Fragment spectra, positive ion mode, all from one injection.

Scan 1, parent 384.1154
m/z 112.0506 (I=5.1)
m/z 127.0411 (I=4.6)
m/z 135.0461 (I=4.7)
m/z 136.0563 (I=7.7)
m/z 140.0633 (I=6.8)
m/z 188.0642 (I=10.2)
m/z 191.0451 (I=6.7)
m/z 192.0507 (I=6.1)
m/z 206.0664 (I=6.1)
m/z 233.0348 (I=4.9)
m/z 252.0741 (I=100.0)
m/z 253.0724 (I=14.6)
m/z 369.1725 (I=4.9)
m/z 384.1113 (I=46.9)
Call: C14H17N5O8, [M+H]+: S-N6-succinyladenosine or an isomer (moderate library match). O=C(O)CC(Nc1ncnc2c1ncn2C1OC(CO)C(O)C1O)C(=O)O. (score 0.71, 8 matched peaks). Retention 117 s.
Peak assignments: 384.1113 = C14H18N5O8+ (precursor); 252.0741 = C9H10N5O4+ loss of C5H8O4; 206.0664 = C7H12NO6+ loss of C7H6N4O2; 192.0507 = C6H10NO6+ loss of C8H8N4O2

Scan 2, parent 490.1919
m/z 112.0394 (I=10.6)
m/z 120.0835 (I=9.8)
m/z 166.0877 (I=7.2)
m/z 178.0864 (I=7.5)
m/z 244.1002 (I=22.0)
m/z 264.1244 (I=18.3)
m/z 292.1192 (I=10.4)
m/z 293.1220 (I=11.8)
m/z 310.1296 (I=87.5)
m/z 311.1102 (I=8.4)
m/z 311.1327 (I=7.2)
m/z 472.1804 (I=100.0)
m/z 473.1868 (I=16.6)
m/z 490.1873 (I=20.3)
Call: C21H32NO12+; most likely C21H31NO12 as [M+H]+. No structure assigned. (p = 0.95). Retention 116 s.
Candidates for C21H31NO12 [M+H]+, with the chance of each: 0.30 O=C(O)C(Cc1ccccc1)NCC1(O)OCC(O)C(OC2OC(CO)C(O)C(O)C2O)C1O; 0.05 O=C(O)C(Cc1ccccc1)NCC1(O)OC(CO)C(OC2OC(CO)C(O)C(O)C2O)C1O (in silico); 0.65 other
Peak assignments: 490.1873 = C21H32NO12+ (precursor); 472.1804 = C21H30NO11+ loss of H2O; 310.1296 = C15H20NO6+ loss of C6H12O6; 292.1192 = C15H18NO5+ loss of C6H14O7; 264.1244 = C14H18NO4+; 178.0864 = C10H12NO2+; 112.0394 = C5H6NO2+

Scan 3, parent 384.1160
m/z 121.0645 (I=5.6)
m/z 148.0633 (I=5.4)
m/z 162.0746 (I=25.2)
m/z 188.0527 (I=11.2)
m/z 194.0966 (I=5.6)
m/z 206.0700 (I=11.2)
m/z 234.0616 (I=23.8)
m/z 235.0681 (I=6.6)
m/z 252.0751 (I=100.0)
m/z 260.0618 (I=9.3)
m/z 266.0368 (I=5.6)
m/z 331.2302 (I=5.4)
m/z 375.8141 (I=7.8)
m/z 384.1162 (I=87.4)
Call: Formula C14H17N5O8, ion [M+H]+. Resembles S-N6-succinyladenosine (O=C(O)C(CC(=O)O)Nc1ncnc2c1ncn2C1OC(CO)C(O)C1O) but not peak for peak; possibly an isomer. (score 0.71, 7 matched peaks). Retention 122 s.
Peak assignments: 384.1162 = C14H18N5O8+ (precursor); 252.0751 = C11H12N2O5+•; 206.0700 = C10H10N2O3+•

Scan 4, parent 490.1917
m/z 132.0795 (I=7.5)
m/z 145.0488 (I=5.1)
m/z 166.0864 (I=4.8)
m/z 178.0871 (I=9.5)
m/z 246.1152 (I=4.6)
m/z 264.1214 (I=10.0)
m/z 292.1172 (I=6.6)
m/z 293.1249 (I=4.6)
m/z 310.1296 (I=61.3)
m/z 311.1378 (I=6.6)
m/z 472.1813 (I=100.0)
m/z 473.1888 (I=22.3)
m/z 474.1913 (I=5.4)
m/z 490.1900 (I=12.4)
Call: C21H32NO12+; most likely C21H31NO12 as [M+H]+. No structure assigned. (p = 0.97). Retention 120 s.
Candidates for C21H31NO12 [M+H]+, with the chance of each: 0.30 O=C(O)C(Cc1ccccc1)NCC1(O)OCC(O)C(OC2OC(CO)C(O)C(O)C2O)C1O; 0.05 O=C(O)C(Cc1ccccc1)NCC1(O)OC(CO)C(OC2OC(CO)C(O)C(O)C2O)C1O (in silico); 0.65 other
Peak assignments: 490.1900 = C21H32NO12+ (precursor); 473.1888 = C21H31NO11+•; 472.1813 = C21H30NO11+ loss of H2O; 310.1296 = C15H20NO6+ loss of C6H12O6; 293.1249 = C12H21O8+ loss of C9H11NO4; 292.1172 = C15H18NO5+ loss of C6H14O7; 178.0871 = C10H12NO2+; 166.0864 = C9H12NO2+

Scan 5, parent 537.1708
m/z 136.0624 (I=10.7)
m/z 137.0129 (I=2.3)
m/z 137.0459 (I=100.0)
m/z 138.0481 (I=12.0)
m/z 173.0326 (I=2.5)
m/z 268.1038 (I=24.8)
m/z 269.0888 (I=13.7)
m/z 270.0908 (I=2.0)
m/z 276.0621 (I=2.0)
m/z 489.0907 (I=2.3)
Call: The ion is C20H25N8O10+. Class: Purine nucleosides. (p = 0.91). Retention 62 s.
Candidates for C10H12N4O5 [2M+H]+, with the chance of each: 0.30 Inosine, O=c1nc[nH]c2c1ncn2C1OC(CO)C(O)C1O; 0.70 other
Peak assignments: 137.0459 = C5H5N4O+; 136.0624 = C5H6N5+

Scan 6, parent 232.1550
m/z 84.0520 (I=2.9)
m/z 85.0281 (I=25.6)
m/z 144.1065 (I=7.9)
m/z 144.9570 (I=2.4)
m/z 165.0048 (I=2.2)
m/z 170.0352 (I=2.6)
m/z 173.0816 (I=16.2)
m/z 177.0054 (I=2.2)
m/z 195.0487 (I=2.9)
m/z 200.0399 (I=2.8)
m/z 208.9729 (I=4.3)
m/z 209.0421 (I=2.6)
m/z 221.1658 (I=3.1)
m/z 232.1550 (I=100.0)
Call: The ion is C11H22NO4+. (p = 0.99). Retention 112 s.
Peak assignments: 232.1550 = C11H22NO4+ (precursor); 173.0816 = C8H13O4+ loss of C3H9N; 85.0281 = C4H5O2+ loss of C7H17NO2

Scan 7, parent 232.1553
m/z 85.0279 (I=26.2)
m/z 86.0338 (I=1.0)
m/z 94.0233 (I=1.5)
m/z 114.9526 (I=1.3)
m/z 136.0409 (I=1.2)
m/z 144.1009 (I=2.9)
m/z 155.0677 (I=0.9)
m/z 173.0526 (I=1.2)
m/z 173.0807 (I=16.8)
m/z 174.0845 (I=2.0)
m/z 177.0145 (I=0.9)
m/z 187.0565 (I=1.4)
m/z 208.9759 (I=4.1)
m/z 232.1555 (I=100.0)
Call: [M+H]+ of CAR 4:0, C11H21NO4 (rule-based lipid annotation). Retention 125 s.
Peak assignments: 232.1555 = C11H22NO4+ (precursor); 173.0807 = C8H13O4+ loss of C3H9N; 85.0279 = C4H5O2+ loss of C7H17NO2

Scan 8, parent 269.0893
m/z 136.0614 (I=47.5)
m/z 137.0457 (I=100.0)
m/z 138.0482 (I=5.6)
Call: Inosine, O=c1nc[nH]c2c1ncn2C1OC(CO)C(O)C1O; C10H12N4O5, [M+H]+. No standard was run. (p = 0.91). Retention 57 s.
Candidates for C10H12N4O5 [M+H]+, with the chance of each: 0.91 Inosine, O=c1nc[nH]c2c1ncn2C1OC(CO)C(O)C1O; 0.09 other
Peak assignments: 137.0457 = C5H5N4O+ (*n1cnc2c(=O)nc[nH]c21); 136.0614 = C4H10NO4+ loss of C6H3N3O

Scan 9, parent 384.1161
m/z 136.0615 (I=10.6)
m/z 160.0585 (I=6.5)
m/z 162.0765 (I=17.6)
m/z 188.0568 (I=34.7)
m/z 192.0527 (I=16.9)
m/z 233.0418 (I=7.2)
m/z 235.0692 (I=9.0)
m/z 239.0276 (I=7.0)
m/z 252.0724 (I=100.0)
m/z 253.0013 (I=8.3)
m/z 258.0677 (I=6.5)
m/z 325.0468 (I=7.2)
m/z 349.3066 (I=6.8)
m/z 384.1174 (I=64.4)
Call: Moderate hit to S-N6-succinyladenosine, OC(=O)CC(Nc1ncnc2c1ncn2C1OC(CO)C(O)C1O)C(=O)O; C14H17N5O8 as [M+H]+. The formula is firmer than the structure. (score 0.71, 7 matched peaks). Retention 121 s.
Peak assignments: 384.1174 = C14H18N5O8+ (precursor); 192.0527 = C7H6N5O2+ loss of C7H12O6; 188.0568 = C8H6N5O+ loss of C6H12O7; 162.0765 = C6H12NO4+

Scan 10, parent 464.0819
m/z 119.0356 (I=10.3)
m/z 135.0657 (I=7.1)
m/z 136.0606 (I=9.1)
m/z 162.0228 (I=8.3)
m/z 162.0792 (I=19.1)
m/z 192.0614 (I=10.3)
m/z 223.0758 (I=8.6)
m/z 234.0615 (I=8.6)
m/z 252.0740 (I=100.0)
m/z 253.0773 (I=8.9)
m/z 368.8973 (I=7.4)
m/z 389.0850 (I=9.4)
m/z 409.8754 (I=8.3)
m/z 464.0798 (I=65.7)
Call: N(6)-(1,2-dicarboxyethyl)-AMP, O=C(O)CC(Nc1ncnc2c1ncn2C1OC(COP(=O)(O)O)C(O)C1O)C(=O)O; C14H18N5O11P, [M+H]+. No standard was run. (p = 0.97). Retention 100 s.
Candidates for C14H18N5O11P [M+H]+, with the chance of each: 0.97 N(6)-(1,2-dicarboxyethyl)-AMP, O=C(O)CC(Nc1ncnc2c1ncn2C1OC(COP(=O)(O)O)C(O)C1O)C(=O)O; 0.03 other
Peak assignments: 464.0798 = C14H19N5O11P+ (precursor); 234.0615 = C8H12NO7+; 192.0614 = C5H10N3O5+; 136.0606 = C4H10NO4+; 135.0657 = C5H11O4+; 119.0356 = C5H3N4+

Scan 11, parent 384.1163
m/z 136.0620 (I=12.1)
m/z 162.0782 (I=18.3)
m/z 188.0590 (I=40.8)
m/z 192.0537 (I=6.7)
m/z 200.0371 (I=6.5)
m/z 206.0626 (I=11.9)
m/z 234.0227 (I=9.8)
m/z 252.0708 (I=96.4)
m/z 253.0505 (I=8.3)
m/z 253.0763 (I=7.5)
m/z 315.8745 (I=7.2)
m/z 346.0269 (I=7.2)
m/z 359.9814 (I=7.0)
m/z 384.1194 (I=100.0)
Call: C14H17N5O8, [M+H]+: S-N6-succinyladenosine or an isomer (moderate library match). O=C(O)CC(Nc1ncnc2c1ncn2C1OC(CO)C(O)C1O)C(=O)O. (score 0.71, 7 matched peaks). Retention 119 s.
Peak assignments: 384.1194 = C14H18N5O8+ (precursor); 188.0590 = C10H8N2O2+•; 162.0782 = C7H8N5+; 136.0620 = C5H6N5+

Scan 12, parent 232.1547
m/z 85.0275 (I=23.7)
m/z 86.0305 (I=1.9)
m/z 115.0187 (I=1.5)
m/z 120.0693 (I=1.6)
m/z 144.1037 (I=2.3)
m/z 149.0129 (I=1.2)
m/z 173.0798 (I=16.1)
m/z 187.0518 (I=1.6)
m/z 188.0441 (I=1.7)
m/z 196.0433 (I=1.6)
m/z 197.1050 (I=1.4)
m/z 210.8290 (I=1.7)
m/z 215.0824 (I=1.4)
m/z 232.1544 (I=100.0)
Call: acylcarnitine; CAR 4:0; C11H21NO4; [M+H]+. Retention 117 s.

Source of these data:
Source: Mus musculus
Instrument: Bruker impact HD (Q-TOF)
Sample metadata: material: fetal liver; time: embryonic day 17.5
Dataset: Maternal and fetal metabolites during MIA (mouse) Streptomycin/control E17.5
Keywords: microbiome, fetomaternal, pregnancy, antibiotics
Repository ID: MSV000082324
